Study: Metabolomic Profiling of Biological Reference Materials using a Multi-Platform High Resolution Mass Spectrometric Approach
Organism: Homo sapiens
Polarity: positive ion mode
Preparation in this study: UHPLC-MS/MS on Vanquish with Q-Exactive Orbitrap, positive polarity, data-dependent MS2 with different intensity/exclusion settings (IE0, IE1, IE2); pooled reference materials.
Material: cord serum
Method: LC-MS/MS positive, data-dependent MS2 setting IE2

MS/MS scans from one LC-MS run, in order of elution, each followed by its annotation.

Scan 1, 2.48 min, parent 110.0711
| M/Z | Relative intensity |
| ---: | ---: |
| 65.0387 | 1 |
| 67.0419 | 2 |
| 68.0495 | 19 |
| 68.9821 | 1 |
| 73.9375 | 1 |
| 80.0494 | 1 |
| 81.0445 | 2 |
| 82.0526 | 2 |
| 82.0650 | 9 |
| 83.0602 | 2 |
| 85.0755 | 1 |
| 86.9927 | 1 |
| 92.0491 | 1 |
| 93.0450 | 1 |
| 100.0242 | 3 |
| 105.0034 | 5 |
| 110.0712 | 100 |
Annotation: Likely formula C5H7N3 ([M+H]+, ion C5H8N3+). Confidence 0.99.
Peak assignments: 68.0495 C4H6N+ loss of CH2N2; 81.0445 C4H5N2+ loss of CH3N; 83.0602 C4H7N2+ loss of HCN; 93.0450 C5H5N2+ loss of NH3; 110.0712 C5H8N3+ (precursor)

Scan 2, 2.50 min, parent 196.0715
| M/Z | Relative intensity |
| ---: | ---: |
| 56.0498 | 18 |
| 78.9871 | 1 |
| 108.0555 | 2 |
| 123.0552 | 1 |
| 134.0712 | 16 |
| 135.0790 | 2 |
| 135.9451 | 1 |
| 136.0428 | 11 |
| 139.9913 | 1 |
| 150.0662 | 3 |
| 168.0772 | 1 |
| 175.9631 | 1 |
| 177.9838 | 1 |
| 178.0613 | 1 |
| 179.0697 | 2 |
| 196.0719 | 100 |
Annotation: Composition C8H10N3O3+; not identified further. Confidence 0.96.
Peak assignments: 56.0498 C3H6N+; 108.0555 C5H6N3+ loss of C3H4O3; 123.0552 C6H7N2O+ loss of C2H3NO2; 134.0712 C7H8N3+ loss of CH2O3; 135.0790 C7H9N3+•; 150.0662 C7H8N3O+ loss of CH2O2; 168.0772 C7H10N3O2+ loss of CO; 179.0697 C8H9N3O2+•; 196.0719 C8H10N3O3+ (precursor)

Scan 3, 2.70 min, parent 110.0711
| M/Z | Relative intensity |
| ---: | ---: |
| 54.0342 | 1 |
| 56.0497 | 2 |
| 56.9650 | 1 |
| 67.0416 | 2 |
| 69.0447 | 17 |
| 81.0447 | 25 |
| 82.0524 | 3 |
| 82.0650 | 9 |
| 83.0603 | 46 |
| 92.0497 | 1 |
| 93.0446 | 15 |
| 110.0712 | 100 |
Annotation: Composition C5H8N3+; not identified further. Possibly formed in the source. Confidence 1.00.
Peak assignments: 56.0497 C3H6N+ loss of C2H2N2; 69.0447 C3H5N2+ loss of C2H3N; 81.0447 C4H5N2+ loss of CH3N; 83.0603 C4H7N2+ loss of HCN; 93.0446 C5H5N2+ loss of NH3; 110.0712 C5H8N3+ (precursor)

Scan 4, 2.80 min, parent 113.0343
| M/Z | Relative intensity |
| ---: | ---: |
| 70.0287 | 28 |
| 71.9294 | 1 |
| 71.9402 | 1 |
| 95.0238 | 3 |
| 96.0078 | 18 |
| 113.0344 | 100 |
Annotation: Composition C4H5N2O2+; not identified further. Class: Diazines. Confidence 1.00.
Peak assignments: 70.0287 C3H4NO+ loss of HNCO; 95.0238 C4H3N2O+ loss of H2O; 96.0078 C4H2NO2+ loss of NH3; 113.0344 C4H5N2O2+ (precursor)

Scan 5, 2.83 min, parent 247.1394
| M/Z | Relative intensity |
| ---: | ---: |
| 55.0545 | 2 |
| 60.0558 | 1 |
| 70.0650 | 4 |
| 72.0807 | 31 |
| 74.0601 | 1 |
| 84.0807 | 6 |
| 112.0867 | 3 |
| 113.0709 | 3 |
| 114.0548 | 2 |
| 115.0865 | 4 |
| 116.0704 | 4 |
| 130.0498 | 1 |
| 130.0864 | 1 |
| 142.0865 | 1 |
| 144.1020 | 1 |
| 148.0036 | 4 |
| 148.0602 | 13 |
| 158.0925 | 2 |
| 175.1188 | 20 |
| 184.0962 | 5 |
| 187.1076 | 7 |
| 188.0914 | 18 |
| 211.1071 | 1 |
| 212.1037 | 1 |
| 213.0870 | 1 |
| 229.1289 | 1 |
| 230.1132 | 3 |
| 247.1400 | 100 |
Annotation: Likely formula C9H18N4O4 ([M+H]+, ion C9H19N4O4+). Class: Carboxylic acids and derivatives. Confidence 0.77.
Peak assignments: 55.0545 C4H7+; 70.0650 C4H8N+; 72.0807 C4H10N+; 84.0807 C5H10N+; 112.0867 C5H10N3+; 113.0709 C5H9N2O+; 114.0548 C5H8NO2+; 115.0865 C5H11N2O+; 116.0704 C5H10NO2+; 130.0864 C6H12NO2+; 142.0865 C7H12NO2+; 148.0602 C5H10NO4+ loss of C4H9N3; 158.0925 C6H12N3O2+ loss of C3H7NO2; 175.1188 C6H15N4O2+ loss of C3H4O2; 187.1076 C8H15N2O3+ loss of CH4N2O; 188.0914 C8H14NO4+ loss of CH5N3; 230.1132 C9H16N3O4+ loss of NH3; 247.1400 C9H19N4O4+ (precursor)
Candidates for C9H18N4O4 [M+H]+, with the chance of each: CC(O)C(=O)NC(CCCNC(=N)N)C(=O)O (in silico) 13%; none of these 87%

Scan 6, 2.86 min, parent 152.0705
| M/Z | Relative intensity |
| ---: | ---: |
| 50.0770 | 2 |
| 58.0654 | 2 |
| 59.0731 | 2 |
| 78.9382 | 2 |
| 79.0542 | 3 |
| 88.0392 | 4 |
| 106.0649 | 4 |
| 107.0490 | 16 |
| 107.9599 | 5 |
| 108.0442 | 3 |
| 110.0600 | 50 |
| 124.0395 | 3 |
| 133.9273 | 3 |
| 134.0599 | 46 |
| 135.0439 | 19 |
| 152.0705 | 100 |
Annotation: Composition C8H10NO2+; not identified further. Confidence 1.00.
Peak assignments: 79.0542 C6H7+ loss of C2H3NO2; 88.0392 C3H6NO2+ loss of C5H4; 106.0649 C7H8N+ loss of CH2O2; 107.0490 C7H7O+ loss of CH3NO; 108.0442 C6H6NO+ loss of C2H4O; 110.0600 C6H8NO+ loss of C2H2O; 124.0395 C6H6NO2+ loss of C2H4; 134.0599 C8H8NO+ loss of H2O; 135.0439 C8H7O2+ loss of NH3; 152.0705 C8H10NO2+ (precursor)

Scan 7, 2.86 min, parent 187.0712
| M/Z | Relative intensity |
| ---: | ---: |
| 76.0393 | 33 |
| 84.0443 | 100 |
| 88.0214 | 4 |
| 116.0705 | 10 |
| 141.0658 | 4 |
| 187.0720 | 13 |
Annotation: Composition C7H11N2O4+; not identified further. Confidence 1.00.
Peak assignments: 76.0393 C2H6NO2+; 84.0443 C4H6NO+; 116.0705 C5H10NO2+ loss of C2HNO2; 187.0720 C7H11N2O4+ (precursor)
Candidates, with the chance of each: NC(CCC(=O)O)C(=O)NCC(=O)O as [M+H-H2O]+ 28%; Pyroglutamylglycine, O=C(O)CNC(=O)C1CCC(O)=N1 as [M+H]+ 19%; none of these 53%

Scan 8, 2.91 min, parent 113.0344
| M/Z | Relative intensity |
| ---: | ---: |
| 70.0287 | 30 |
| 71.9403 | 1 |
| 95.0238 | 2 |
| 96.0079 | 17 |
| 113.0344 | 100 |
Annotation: Composition C4H5N2O2+; not identified further. Class: Diazines. Confidence 1.00.
Peak assignments: 70.0287 C3H4NO+ loss of HNCO; 95.0238 C4H3N2O+ loss of H2O; 96.0079 C4H2NO2+ loss of NH3; 113.0344 C4H5N2O2+ (precursor)

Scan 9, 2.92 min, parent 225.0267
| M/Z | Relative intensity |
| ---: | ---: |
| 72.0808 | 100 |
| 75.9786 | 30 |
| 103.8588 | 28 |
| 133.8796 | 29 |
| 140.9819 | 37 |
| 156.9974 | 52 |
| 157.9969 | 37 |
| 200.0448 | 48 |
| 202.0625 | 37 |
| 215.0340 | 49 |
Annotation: Unknown.

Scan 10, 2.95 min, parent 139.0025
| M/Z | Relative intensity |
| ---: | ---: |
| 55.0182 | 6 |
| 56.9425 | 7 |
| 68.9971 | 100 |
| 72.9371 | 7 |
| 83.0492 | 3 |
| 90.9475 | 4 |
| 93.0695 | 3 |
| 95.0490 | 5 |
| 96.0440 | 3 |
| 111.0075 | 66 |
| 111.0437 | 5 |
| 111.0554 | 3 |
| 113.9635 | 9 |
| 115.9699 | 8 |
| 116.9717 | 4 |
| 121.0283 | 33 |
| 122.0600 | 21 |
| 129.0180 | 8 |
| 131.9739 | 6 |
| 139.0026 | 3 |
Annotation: Composition C6H3O4+; not identified further. This ion alone may not settle the call. Confidence 0.98.
Peak assignments: 55.0182 C3H3O+ loss of C3O3; 68.9971 C3HO2+ loss of C3H2O2; 111.0075 C5H3O3+ loss of CO; 139.0026 C6H3O4+ (precursor)

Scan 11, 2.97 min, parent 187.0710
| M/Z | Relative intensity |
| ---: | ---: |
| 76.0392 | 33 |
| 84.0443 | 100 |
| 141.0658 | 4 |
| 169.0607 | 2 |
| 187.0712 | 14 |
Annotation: Composition C7H11N2O4+; not identified further. Class: Carboxylic acids and derivatives. Confidence 1.00.
Peak assignments: 76.0392 C2H6NO2+; 84.0443 C4H6NO+; 187.0712 C7H11N2O4+ (precursor)
Candidates, with the chance of each: NC(CCC(=O)O)C(=O)NCC(=O)O as [M+H-H2O]+ 28%; Pyroglutamylglycine, O=C(O)CNC(=O)C1CCC(O)=N1 as [M+H]+ 19%; none of these 53%

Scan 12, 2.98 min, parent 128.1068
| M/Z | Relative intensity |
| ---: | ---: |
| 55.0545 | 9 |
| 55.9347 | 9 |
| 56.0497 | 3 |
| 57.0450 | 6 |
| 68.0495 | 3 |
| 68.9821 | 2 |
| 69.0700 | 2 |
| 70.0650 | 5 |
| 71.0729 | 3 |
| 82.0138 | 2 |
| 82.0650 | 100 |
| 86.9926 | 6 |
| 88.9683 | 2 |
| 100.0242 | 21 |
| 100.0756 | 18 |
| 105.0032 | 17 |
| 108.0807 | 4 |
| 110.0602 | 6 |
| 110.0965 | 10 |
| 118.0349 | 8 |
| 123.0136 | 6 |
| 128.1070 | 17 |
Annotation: Composition C7H14NO+; not identified further. Confidence 0.99.
Peak assignments: 55.0545 C4H7+ loss of C3H7NO; 70.0650 C4H8N+ loss of C3H6O; 82.0650 C5H8N+ loss of C2H6O; 100.0756 C5H10NO+ loss of C2H4; 110.0965 C7H12N+ loss of H2O; 128.1070 C7H14NO+ (precursor)
Candidates for C7H13NO [M+H]+, with the chance of each: 3-imino-5-methylhexan-2-one, CC(=O)C(=N)CC(C)C 11%; 1-(pyrrolidin-1-yl)propan-2-one, CC(=O)CN1CCCC1 3%; none of these 86%
